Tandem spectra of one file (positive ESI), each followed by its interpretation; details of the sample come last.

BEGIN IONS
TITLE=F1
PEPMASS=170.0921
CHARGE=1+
82.066 66 C5H8N+ (loss of C2H4N2O2)
83.049 58 C5H7O+ (loss of C2H5N3O)
83.061 20
84.045 30
93.046 36
96.045 28
101.928 22
110.072 999 C5H8N3+ (loss of C2H4O2)
111.044 55 C6H7O2+ (loss of CH5N3)
124.007 57
124.076 46
128.019 29
128.071 146 C6H10NO2+ (loss of CH2N2)
129.021 60
152.070 56
156.030 23
170.093 175 precursor
END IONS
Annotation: Ion C7H12N3O2+, likely [M+H]+ of C7H11N3O2; structure open. Confidence 0.99. tR 35 s.
Possible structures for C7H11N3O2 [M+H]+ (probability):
Histidine methyl ester, COC(=O)C(N)Cc1c[nH]cn1, p=0.24
CC(=O)OC(N)Cc1cnc[nH]1 (in silico), p=0.05
not listed, p=0.71

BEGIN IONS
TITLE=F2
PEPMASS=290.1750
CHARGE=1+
110.061 9 C6H8NO+ (loss of C11H16O2)
122.060 7 C7H8NO+ (loss of C10H16O2)
135.044 20 C8H7O2+ (loss of C9H17NO)
136.076 8 C8H10NO+ (loss of C9H14O2)
138.055 11 C7H8NO2+ (loss of C10H16O)
152.071 13 C8H10NO2+ (loss of C9H14O)
167.070 9
202.123 9 C13H16NO+ (loss of C4H8O2)
216.102 12 C13H14NO2+ (loss of C4H10O)
216.139 10 C14H18NO+ (loss of C3H6O2)
230.118 26 C14H16NO2+ (loss of C3H8O)
244.133 20
244.169 8
246.149 9
258.112 12
272.130 15
272.166 28 C17H22NO2+ (loss of H2O)
290.175 999 precursor
END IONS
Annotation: Ion formula C17H24NO3+; adduct and structure open. Confidence 0.95. tR 42 s.

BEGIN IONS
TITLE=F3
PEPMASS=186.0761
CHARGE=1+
75.936 100
84.045 239 C4H6NO+ (loss of C4H6O3)
84.960 95
96.045 249 C5H6NO+ (loss of C3H6O3)
97.029 143 C5H5O2+ (loss of C3H7NO2)
98.061 347 C5H8NO+ (loss of C3H4O3)
109.029 97 C6H5O2+ (loss of C2H7NO2)
116.962 136
126.055 841 C6H8NO2+ (loss of C2H4O2)
127.040 109 C6H7O3+ (loss of C2H5NO)
132.957 252
133.965 177
134.973 106
138.055 999 C7H8NO2+ (loss of CH4O2)
144.066 741 C6H10NO3+ (loss of C2H2O)
162.968 145
168.065 204 C8H10NO3+ (loss of H2O)
186.076 331 precursor
END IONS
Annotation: Ion formula C8H12NO4+; adduct and structure open. Possibly formed in the source. Confidence 1.00. tR 46 s.

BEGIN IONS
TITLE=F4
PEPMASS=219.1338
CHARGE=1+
83.061 73 C4H7N2+ (loss of C5H12O4)
84.045 97 C4H6NO+ (loss of C5H13NO3)
96.045 209 C5H6NO+ (loss of C4H13NO3)
98.060 44 C5H8NO+ (loss of C4H11NO3)
110.061 71 C6H8NO+ (loss of C3H11NO3)
113.071 247 C5H9N2O+ (loss of C4H10O3)
114.055 78 C5H8NO2+ (loss of C4H11NO2)
125.071 133 C6H9N2O+ (loss of C3H10O3)
126.055 63 C6H8NO2+ (loss of C3H11NO2)
127.059 45
127.087 39
128.071 107 C6H10NO2+ (loss of C3H9NO2)
138.055 74 C7H8NO2+ (loss of C2H11NO2)
139.059 210
169.097 45 C8H13N2O2+ (loss of CH6O2)
170.081 129 C8H12NO3+ (loss of CH7NO)
187.108 999 C8H15N2O3+ (loss of CH4O)
219.134 223 precursor
END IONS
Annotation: Ion formula C9H19N2O4+; adduct and structure open. Confidence 1.00. tR 55 s.

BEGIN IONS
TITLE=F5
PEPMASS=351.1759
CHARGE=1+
97.077 138 C5H9N2+
98.061 226 C5H8NO+
110.061 111 C6H8NO+
152.071 102 C8H10NO2+ (loss of C6H17NO6)
166.087 101 C9H12NO2+ (loss of C5H15NO6)
167.071 141 C9H11O3+ (loss of C5H16N2O5)
206.081 132 C11H12NO3+ (loss of C3H15NO5)
224.092 217 C11H14NO4+ (loss of C3H13NO4)
242.103 118 C11H16NO5+ (loss of C3H11NO3)
283.129 132
284.113 111 C13H18NO6+ (loss of CH9NO2)
301.140 239 C13H21N2O6+ (loss of CH6O2)
302.124 798 C13H20NO7+ (loss of CH7NO)
315.158 130
319.151 999 C13H23N2O7+ (loss of CH4O)
333.108 185
333.170 246
334.148 103
END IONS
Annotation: Ion C14H27N2O8+, likely [M+H]+ of C14H26N2O8; structure open. Likely class: Organooxygen compounds. Confidence 0.96. tR 55 s.

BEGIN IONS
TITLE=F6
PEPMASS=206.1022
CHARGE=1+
84.045 136 C4H6NO+ (loss of C4H10O4)
86.061 99 C4H8NO+ (loss of C4H8O4)
88.076 194 C4H10NO+ (loss of C4H6O4)
96.045 98 C5H6NO+ (loss of C3H10O4)
97.029 229 C5H5O2+ (loss of C3H11NO3)
98.060 436 C5H8NO+ (loss of C3H8O4)
99.045 106 C5H7O2+ (loss of C3H9NO3)
112.076 297 C6H10NO+ (loss of C2H6O4)
114.055 817 C5H8NO2+ (loss of C3H8O3)
114.092 108 C6H12NO+ (loss of C2H4O4)
116.071 92 C5H10NO2+ (loss of C3H6O3)
118.087 155 C5H12NO2+ (loss of C3H4O3)
126.055 225 C6H8NO2+ (loss of C2H8O3)
132.102 100 C6H14NO2+ (loss of C2H2O3)
142.086 194 C7H12NO2+ (loss of CH2O2 + H2O)
156.066 999 C7H10NO3+ (loss of CH6O2)
174.076 171 C7H12NO4+ (loss of CH4O)
174.112 378
END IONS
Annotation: Ion formula C8H16NO5+; adduct and structure open. Confidence 1.00. tR 57 s.

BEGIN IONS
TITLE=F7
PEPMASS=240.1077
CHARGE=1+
85.029 315 C4H5O2+ (loss of C4H13NO5)
87.045 41 C4H7O2+ (loss of C4H11NO5)
95.013 50 C5H3O2+ (loss of C3H15NO5)
97.029 40 C5H5O2+ (loss of C3H13NO5)
99.044 80 C5H7O2+ (loss of C3H11NO5)
101.024 45 C4H5O3+ (loss of C4H13NO4)
103.039 79 C4H7O3+ (loss of C4H11NO4)
111.044 76 C6H7O2+ (loss of C2H11NO5)
113.024 191 C5H5O3+ (loss of C3H13NO4)
119.034 137 C4H7O4+ (loss of C4H11NO3)
127.039 131 C6H7O3+ (loss of C2H11NO4)
131.034 87 C5H7O4+ (loss of C3H11NO3)
141.018 124 C6H5O4+ (loss of C2H13NO3)
155.034 999 C7H7O4+ (loss of CH11NO3)
159.028 43 C6H7O5+ (loss of C2H11NO2)
159.065 46 C7H11O4+ (loss of CH7NO3)
173.044 352 C7H9O5+ (loss of CH9NO2)
191.055 253 C7H11O6+ (loss of CH7NO)
END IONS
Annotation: Ion C8H18NO7+, likely [M+NH4]+ of C8H14O7; structure open. Confidence 0.99. tR 57 s.

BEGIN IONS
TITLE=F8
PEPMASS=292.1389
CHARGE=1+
87.045 159 C4H7O2+
94.066 141 C6H8N+ (loss of C6H14O7)
98.060 221 C5H8NO+ (loss of C7H14O6)
111.045 139 C6H7O2+ (loss of C6H15NO5)
112.076 140 C6H10NO+ (loss of C6H12O6)
114.055 169 C5H8NO2+ (loss of C7H14O5)
116.071 999 C5H10NO2+ (loss of C7H12O5)
126.055 421 C6H8NO2+ (loss of C6H14O5)
130.086 286 C6H12NO2+ (loss of C6H10O5)
156.066 200 C7H10NO3+ (loss of C5H12O4)
182.082 146 C9H12NO3+ (loss of C3H10O4)
200.092 175 C9H14NO4+ (loss of C3H8O3)
215.103 309
224.092 188 C11H14NO4+ (loss of CH8O3)
242.103 221 C11H16NO5+ (loss of CH6O2)
260.112 169
260.150 155
274.128 668
END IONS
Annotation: Ion formula C12H22NO7+; adduct and structure open. Confidence 0.99. tR 58 s.

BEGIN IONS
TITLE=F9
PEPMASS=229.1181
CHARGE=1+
82.066 369 C5H8N+ (loss of C5H9NO4)
83.050 165 C5H7O+ (loss of C5H10N2O3)
84.045 201 C4H6NO+ (loss of C6H11NO3)
98.060 117 C5H8NO+ (loss of C5H9NO3)
109.076 176 C6H9N2+ (loss of C4H8O4)
110.060 999 C6H8NO+ (loss of C4H9NO3)
111.045 292 C6H7O2+ (loss of C4H10N2O2)
123.080 98 C8H11O+ (loss of C2H6N2O3)
126.055 289 C6H8NO2+ (loss of C4H9NO2)
127.087 395 C6H11N2O+ (loss of C4H6O3)
128.071 413 C6H10NO2+ (loss of C4H7NO2)
151.075 145 C9H11O2+ (loss of CH6N2O2)
151.087 524 C8H11N2O+ (loss of C2H6O3)
152.070 475 C8H10NO2+ (loss of C2H7NO2)
169.097 787 C8H13N2O2+ (loss of C2H4O2)
170.081 426 C8H12NO3+ (loss of C2H5NO)
211.108 496 C10H15N2O3+ (loss of H2O)
229.118 164 precursor
END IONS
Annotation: Ion formula C10H17N2O4+; adduct and structure open. Confidence 1.00. tR 85 s.
Possible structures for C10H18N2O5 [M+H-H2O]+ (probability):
CC(=O)NC1C(O)OC(C)C(O)C1NC(C)=O, p=0.05
2,4-diacetamido-2,4,6-trideoxy-altrose, CC(=O)NC1C(C)OC(O)C(NC(C)=O)C1O, p=0.05
not listed, p=0.90

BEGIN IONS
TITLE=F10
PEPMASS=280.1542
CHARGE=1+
95.050 23 C6H7O+ (loss of C9H15NO3)
111.044 46 C6H7O2+ (loss of C9H15NO2)
125.060 28 C7H9O2+ (loss of C8H13NO2)
127.040 19 C6H7O3+ (loss of C9H15NO)
134.097 27 C9H12N+ (loss of C6H10O4)
139.039 38 C7H7O3+ (loss of C8H15NO)
153.055 29 C8H9O3+ (loss of C7H13NO)
182.118 27 C10H16NO2+ (loss of C5H6O2)
213.077 20
218.117 19 C13H16NO2+ (loss of C2H6O2)
220.097 23 C12H14NO3+ (loss of C3H8O)
220.135 27 C13H18NO2+ (loss of C2H4O2)
234.113 33 C13H16NO3+ (loss of C2H6O)
234.149 44 C14H20NO2+ (loss of CH2O2)
235.109 30
262.109 40
262.145 41 C15H20NO3+ (loss of H2O)
280.156 999 precursor
END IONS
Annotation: Ion formula C15H22NO4+; adduct and structure open. Confidence 0.99. tR 116 s.

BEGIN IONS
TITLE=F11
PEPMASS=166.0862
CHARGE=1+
96.081 75 C6H10N+ (loss of C3H2O2)
97.065 32 C6H9O+ (loss of C3H3NO)
106.065 22 C7H8N+ (loss of C2H4O2)
120.044 70 C7H6NO+ (loss of C2H6O)
120.081 42 C8H10N+ (loss of CH2O2)
122.060 49 C7H8NO+ (loss of C2H4O)
123.068 73 C7H9NO+•
124.076 110 C7H10NO+ (loss of C2H2O)
124.086 26
134.060 27 C8H8NO+ (loss of CH4O)
138.055 37 C7H8NO2+ (loss of C2H4)
138.091 81 C8H12NO+ (loss of CO)
148.039 24
148.075 53 C9H10NO+ (loss of H2O)
148.111 23
149.082 31
151.063 142 C8H9NO2+•
166.086 999 precursor
END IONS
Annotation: Ion formula C9H12NO2+; adduct and structure open. Confidence 1.00. tR 129 s.

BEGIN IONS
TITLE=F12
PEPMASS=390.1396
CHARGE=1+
219.102 185 C13H15O3+ (loss of C3H9NO7)
221.082 177 C12H13O4+ (loss of C4H11NO6)
235.097 171 C13H15O4+ (loss of C3H9NO6)
247.097 212 C14H15O4+ (loss of C2H9NO6)
249.076 195 C13H13O5+ (loss of C3H11NO5)
263.092 337 C14H15O5+ (loss of C2H9NO5)
281.103 196 C14H17O6+ (loss of C2H7NO4)
291.087 529 C15H15O6+ (loss of CH9NO4)
291.123 207
309.097 639 C15H17O7+ (loss of CH7NO3)
319.082 344 C16H15O7+ (loss of H9NO3)
327.107 513
337.092 584 C16H17O8+ (loss of 2 H2O + NH3)
337.128 202
355.103 999 C16H19O9+ (loss of H2O + NH3)
355.138 174
372.151 283
373.111 189
END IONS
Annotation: Ion C16H24NO10+, likely [M+NH4]+ of C16H20O10; structure open. Confidence 0.98. tR 137 s.

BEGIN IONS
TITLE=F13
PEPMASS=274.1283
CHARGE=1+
84.045 186 C4H6NO+ (loss of C8H14O5)
88.076 999 C4H10NO+ (loss of C8H10O5)
95.050 138 C6H7O+ (loss of C6H13NO5)
130.087 91 C6H12NO2+ (loss of C6H8O4)
139.039 157 C7H7O3+ (loss of C5H13NO3)
150.092 85 C9H12NO+ (loss of C3H8O5)
151.039 644
165.055 96 C9H9O3+ (loss of C3H11NO3)
167.034 235
179.070 116 C10H11O3+ (loss of C2H9NO3)
183.065 902 C9H11O4+ (loss of C3H9NO2)
196.097 73 C10H14NO3+ (loss of C2H6O3)
206.081 301 C11H12NO3+ (loss of CH8O3)
214.108 86 C10H16NO4+ (loss of C2H4O2)
224.092 203 C11H14NO4+ (loss of CH6O2)
229.182 88
242.102 72
256.117 937
END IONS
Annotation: Ion formula C12H20NO6+; adduct and structure open. Confidence 0.98. tR 138 s.

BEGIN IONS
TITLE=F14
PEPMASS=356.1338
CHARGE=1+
99.044 133 C5H7O2+
113.024 415 C5H5O3+
127.039 252 C6H7O3+
151.039 156 C8H7O3+
155.034 239 C7H7O4+
169.050 298 C8H9O4+ (loss of C8H13NO4)
179.034 399 C9H7O4+ (loss of C7H15NO4)
197.044 155 C9H9O5+ (loss of C7H13NO3)
225.039 146 C10H9O6+ (loss of C6H13NO2)
239.055 999 C11H11O6+ (loss of C5H11NO2)
257.065 381
271.081 143
321.099 243 C16H17O7+ (loss of H2O + NH3)
321.135 147
338.125 204 C16H20NO7+ (loss of H2O)
339.112 290
339.149 132
356.135 163 precursor
END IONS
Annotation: Ion formula C16H22NO8+; adduct and structure open. Confidence 0.97. tR 165 s.

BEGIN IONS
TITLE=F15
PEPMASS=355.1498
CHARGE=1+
147.081 163 C10H11O+
173.096 173 C12H13O+ (loss of C4H10N2O6)
189.091 228 C12H13O2+ (loss of C4H10N2O5)
217.084 175
273.113 257
277.117 236
278.101 164
291.128 189
292.119 288 C15H18NO5+ (loss of CH5NO2)
295.128 225
305.112 206
309.144 185
319.124 265
320.115 346 C16H18NO6+ (loss of H2O + NH3)
323.124 445 C15H19N2O6+ (loss of CH4O)
337.138 672
338.125 679 C16H20NO7+ (loss of NH3)
355.151 999 precursor
END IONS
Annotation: Ion formula C16H23N2O7+; adduct and structure open. Another ion of the same compound would help confirm this. Confidence 0.90. tR 188 s.

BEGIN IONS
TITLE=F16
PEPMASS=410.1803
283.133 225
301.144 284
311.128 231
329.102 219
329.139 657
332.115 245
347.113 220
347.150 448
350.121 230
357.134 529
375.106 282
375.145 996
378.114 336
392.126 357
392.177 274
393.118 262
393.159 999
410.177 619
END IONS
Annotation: Unknown. tR 266 s.

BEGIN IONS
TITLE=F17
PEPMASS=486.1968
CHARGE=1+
285.112 398
299.128 366
313.108 396
327.123 436 C19H19O5+ (loss of C3H13NO6)
341.139 307 C20H21O5+ (loss of C2H11NO6)
345.134 410 C19H21O6+ (loss of C3H11NO5)
355.118 335 C20H19O6+ (loss of C2H13NO5)
359.113 364 C19H19O7+ (loss of C3H13NO4)
373.129 697 C20H21O7+ (loss of C2H11NO4)
387.145 465 C21H23O7+ (loss of CH9NO4)
391.141 614 C20H23O8+ (loss of C2H9NO3)
401.123 334 C21H21O8+ (loss of CH11NO3)
405.158 616
419.137 486
423.172 401
433.146 718
437.152 373
451.161 999 C22H27O10+ (loss of H2O + NH3)
END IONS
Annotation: Ion C22H32NO11+, likely [M+NH4]+ of C22H28O11; structure open. Confidence 0.96. tR 290 s.

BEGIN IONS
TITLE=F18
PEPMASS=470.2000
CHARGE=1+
269.118 369
297.112 379
311.128 358 C19H19O4+ (loss of C3H13NO6)
315.122 398
329.139 534 C19H21O5+ (loss of C3H11NO5)
343.117 377
357.133 603 C20H21O6+ (loss of C2H11NO4)
361.129 335 C19H21O7+ (loss of C3H11NO3)
371.149 340
375.144 642 C20H23O7+ (loss of C2H9NO3)
389.161 562 C21H25O7+ (loss of CH7NO3)
396.176 366
403.141 635 C21H23O8+ (loss of CH9NO2)
407.177 398
417.151 601
421.154 486
435.165 999 C22H27O9+ (loss of H2O + NH3)
453.180 516
END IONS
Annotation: Ion C22H32NO10+, likely [M+NH4]+ of C22H28O10; structure open. Confidence 0.96. tR 337 s.

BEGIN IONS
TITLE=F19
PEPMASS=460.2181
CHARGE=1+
217.086 415 C13H13O3+
231.102 517 C14H15O3+
245.118 591 C15H17O3+
273.113 657
287.128 454
291.123 537
301.107 632
305.139 690
315.123 526 C18H19O5+ (loss of C3H15NO5)
319.118 517
333.134 999 C18H21O6+ (loss of C3H13NO4)
351.144 845 C18H23O7+ (loss of C3H11NO3)
361.128 509 C19H21O7+ (loss of C2H13NO3)
365.160 716 C19H25O7+ (loss of C2H9NO3)
379.139 668 C19H23O8+ (loss of C2H11NO2)
393.155 728 C20H25O8+ (loss of CH9NO2)
411.169 834
425.183 462 C21H29O9+ (loss of H2O + NH3)
END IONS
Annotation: Ion C21H34NO10+, likely [M+NH4]+ of C21H30O10; structure open. Confidence 0.91. tR 466 s.

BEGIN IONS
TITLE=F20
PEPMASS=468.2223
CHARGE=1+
253.123 460 C17H17O2+
271.133 426 C17H19O3+ (loss of C6H15NO6)
281.118 482
295.133 407
299.128 483
313.144 678
327.160 415 C20H23O4+ (loss of C3H11NO5)
341.139 650 C20H21O5+ (loss of C3H13NO4)
345.171 397 C20H25O5+ (loss of C3H9NO4)
355.154 489 C21H23O5+ (loss of C2H11NO4)
359.112 402
359.150 702 C20H23O6+ (loss of C3H11NO3)
373.165 739 C21H25O6+ (loss of C2H9NO3)
391.178 495
401.156 721
419.172 999 C22H27O8+ (loss of CH7NO)
433.181 684
451.198 593 C23H31O9+ (loss of NH3)
END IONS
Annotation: Ion C23H34NO9+, likely [M+NH4]+ of C23H30O9; structure open. Confidence 0.98. tR 486 s.

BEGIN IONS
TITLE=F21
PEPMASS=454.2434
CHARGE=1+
267.138 446
271.134 388
285.149 475
299.165 465
313.144 414
327.160 675 C20H23O4+ (loss of C3H13NO4)
341.175 353 C21H25O4+ (loss of C2H11NO4)
345.133 402
345.170 707 C20H25O5+ (loss of C3H11NO3)
355.154 427 C21H23O5+ (loss of C2H13NO3)
359.186 746 C21H27O5+ (loss of C2H9NO3)
373.165 599 C21H25O6+ (loss of C2H11NO2)
377.159 484
377.197 384 C21H29O6+ (loss of C2H7NO2)
387.181 692 C22H27O6+ (loss of CH9NO2)
405.151 403
405.192 999 C22H29O7+ (loss of CH7NO)
419.208 455 C23H31O7+ (loss of H2O + NH3)
END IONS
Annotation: Ion C23H36NO8+, likely [M+NH4]+ of C23H32O8; structure open. Confidence 0.96. tR 564 s.

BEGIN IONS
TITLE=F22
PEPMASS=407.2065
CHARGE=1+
199.112 482 C14H15O+
201.091 999 C13H13O2+
213.127 468 C15H17O+ (loss of C7H14O6)
227.142 488
241.122 543
255.102 464
255.138 664 C17H19O2+ (loss of C5H12O5)
269.153 576
297.148 602
315.123 596
315.160 710 C19H23O4+ (loss of C3H8O3)
329.175 736 C20H25O4+ (loss of C2H6O3)
343.155 496 C20H23O5+ (loss of C2H8O2)
347.148 680
347.186 520 C20H27O5+ (loss of C2H4O2)
357.170 485 C21H25O5+ (loss of CH6O2)
375.183 530 C21H27O6+ (loss of CH4O)
407.208 566 precursor
END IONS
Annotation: Ion C22H31O7+, likely [M+H]+ of C22H30O7; structure open. Confidence 0.91. tR 564 s.

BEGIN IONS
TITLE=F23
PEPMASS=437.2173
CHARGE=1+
119.086 555 C9H11+
183.116 655 C14H15+
225.127 618 C16H17O+
229.122 606 C15H17O2+
239.143 642 C17H19O+ (loss of C6H14O7)
253.123 593
257.116 644
257.155 635 C17H21O2+ (loss of C6H12O6)
267.138 959
281.154 558
285.148 667
295.133 584
299.164 948 C19H23O3+ (loss of C4H10O5)
309.146 630
313.144 695
327.159 995 C20H23O4+ (loss of C3H10O4)
345.170 999 C20H25O5+ (loss of C3H8O3)
373.167 655 C21H25O6+ (loss of C2H8O2)
END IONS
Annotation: Ion formula C23H33O8+; adduct and structure open. Confidence 0.98. tR 575 s.

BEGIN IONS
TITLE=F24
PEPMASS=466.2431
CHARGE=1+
237.128 289 C17H17O+
255.138 342 C17H19O2+
269.154 320 C18H21O2+ (loss of C6H15NO6)
279.138 390
297.149 502
311.164 522
325.144 401
329.175 428 C20H25O4+ (loss of C4H11NO4)
339.159 572 C21H23O4+ (loss of C3H13NO4)
343.156 299
357.170 716 C21H25O5+ (loss of C3H11NO3)
371.185 715 C22H27O5+ (loss of C2H9NO3)
385.164 534
389.196 548 C22H29O6+ (loss of C2H7NO2)
399.177 451
417.191 999 C23H29O7+ (loss of CH7NO)
431.199 363
449.218 405 C24H33O8+ (loss of NH3)
END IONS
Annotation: Ion C24H36NO8+, likely [M+NH4]+ of C24H32O8; structure open. Confidence 0.96. tR 586 s.

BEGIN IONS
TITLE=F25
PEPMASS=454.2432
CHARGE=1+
104.107 402
225.127 322 C16H17O+
243.138 314 C16H19O2+
253.123 361
267.138 388
285.149 522
295.133 299
299.165 423
313.144 519
317.175 376 C19H25O4+ (loss of C4H11NO4)
327.159 549 C20H23O4+ (loss of C3H13NO4)
345.170 769 C20H25O5+ (loss of C3H11NO3)
355.154 321
359.185 465 C21H27O5+ (loss of C2H9NO3)
373.165 611 C21H25O6+ (loss of C2H11NO2)
377.196 387
387.180 487
405.191 999 C22H29O7+ (loss of CH7NO)
END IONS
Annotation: Ion formula C23H36NO8+; adduct and structure open. Confidence 1.00. tR 588 s.

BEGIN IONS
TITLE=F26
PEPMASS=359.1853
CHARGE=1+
183.117 327 C14H15+ (loss of C7H12O5)
197.132 322
199.112 300 C14H15O+ (loss of C7H12O4)
211.112 328 C15H15O+ (loss of C6H12O4)
221.133 275 C17H17+ (loss of C4H10O5)
225.128 450 C16H17O+ (loss of C5H10O4)
239.107 380 C16H15O2+ (loss of C5H12O3)
239.143 474 C17H19O+ (loss of C4H8O4)
253.124 336 C17H17O2+ (loss of C4H10O3)
253.159 293 C18H21O+ (loss of C3H6O4)
267.138 568 C18H19O2+ (loss of C3H8O3)
281.154 426 C19H21O2+ (loss of C2H6O3)
285.149 375 C18H21O3+ (loss of C3H6O2)
299.128 320 C18H19O4+ (loss of C3H8O)
299.164 699 C19H23O3+ (loss of C2H4O2)
327.159 746 C20H23O4+ (loss of CH4O)
341.174 338
359.185 999 precursor
END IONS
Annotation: Ion formula C21H27O5+; adduct and structure open. Confidence 1.00. tR 594 s.

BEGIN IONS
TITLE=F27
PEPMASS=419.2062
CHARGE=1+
119.086 206 C9H11+
145.101 189 C11H13+
157.101 259 C12H13+
171.117 184 C13H15+
185.133 190 C14H17+
211.111 198
225.127 219
239.144 253 C17H19O+ (loss of C6H12O6)
267.137 219
281.154 273 C19H21O2+ (loss of C4H10O5)
285.149 237 C18H21O3+ (loss of C5H10O4)
299.165 291 C19H23O3+ (loss of C4H8O4)
309.149 275 C20H21O3+ (loss of C3H10O4)
327.159 356 C20H23O4+ (loss of C3H8O3)
341.178 202
359.186 242 C21H27O5+ (loss of C2H4O2)
387.178 300
419.206 999 precursor
END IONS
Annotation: Ion formula C23H31O7+; adduct and structure open. Confidence 1.00. tR 597 s.

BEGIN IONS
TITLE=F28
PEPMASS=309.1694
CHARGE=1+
109.102 347 C8H13+
119.086 335 C9H11+ (loss of C8H14O5)
121.101 309 C9H13+ (loss of C8H12O5)
123.117 311 C9H15+ (loss of C8H10O5)
133.101 301 C10H13+ (loss of C7H12O5)
147.117 309 C11H15+ (loss of C6H10O5)
157.101 336 C12H13+ (loss of C5H12O5)
161.132 330 C12H17+ (loss of C5H8O5)
171.117 495 C13H15+ (loss of C4H10O5)
189.127 914 C13H17O+ (loss of C4H8O4)
207.174 329 C14H23O+ (loss of C3H2O4)
217.122 999 C14H17O2+ (loss of C3H8O3)
221.154 444 C14H21O2+ (loss of C3H4O3)
231.138 522 C15H19O2+ (loss of C2H6O3)
232.141 579
249.147 655
277.145 729
281.176 393 C16H25O4+ (loss of CO)
END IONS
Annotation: Ion formula C17H25O5+; adduct and structure open. Confidence 1.00. tR 603 s.

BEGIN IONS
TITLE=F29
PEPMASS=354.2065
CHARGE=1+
95.086 29 C7H11+
119.086 51 C9H11+
161.133 34 C12H17+ (loss of C10H11NO3)
175.148 29 C13H19+ (loss of C9H9NO3)
245.155 46 C16H21O2+ (loss of C6H7NO)
252.102 47 C16H14NO2+ (loss of C6H14O)
253.110 29
254.118 43 C16H16NO2+ (loss of C6H12O)
266.118 60 C17H16NO2+ (loss of C5H12O)
277.180 30 C17H25O3+ (loss of C5H3N)
287.165 29 C18H23O3+ (loss of C4H5N)
290.191 57 C21H24N+ (loss of CH2O2 + H2O)
294.150 45 C19H20NO2+ (loss of C3H8O)
305.175 45
308.201 120 C21H26NO+ (loss of CH2O2)
318.185 36 C22H24NO+ (loss of 2 H2O)
336.196 530 C22H26NO2+ (loss of H2O)
354.207 999 precursor
END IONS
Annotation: Ion formula C22H28NO3+; adduct and structure open. Confidence 1.00. tR 612 s.

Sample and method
Source given for the study: environmental samples
MS platform: Q Exactive
Material: seawater dissolved organic matter
Setting: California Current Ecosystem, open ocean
Extract: solid-phase extraction, PPL cartridge
Project: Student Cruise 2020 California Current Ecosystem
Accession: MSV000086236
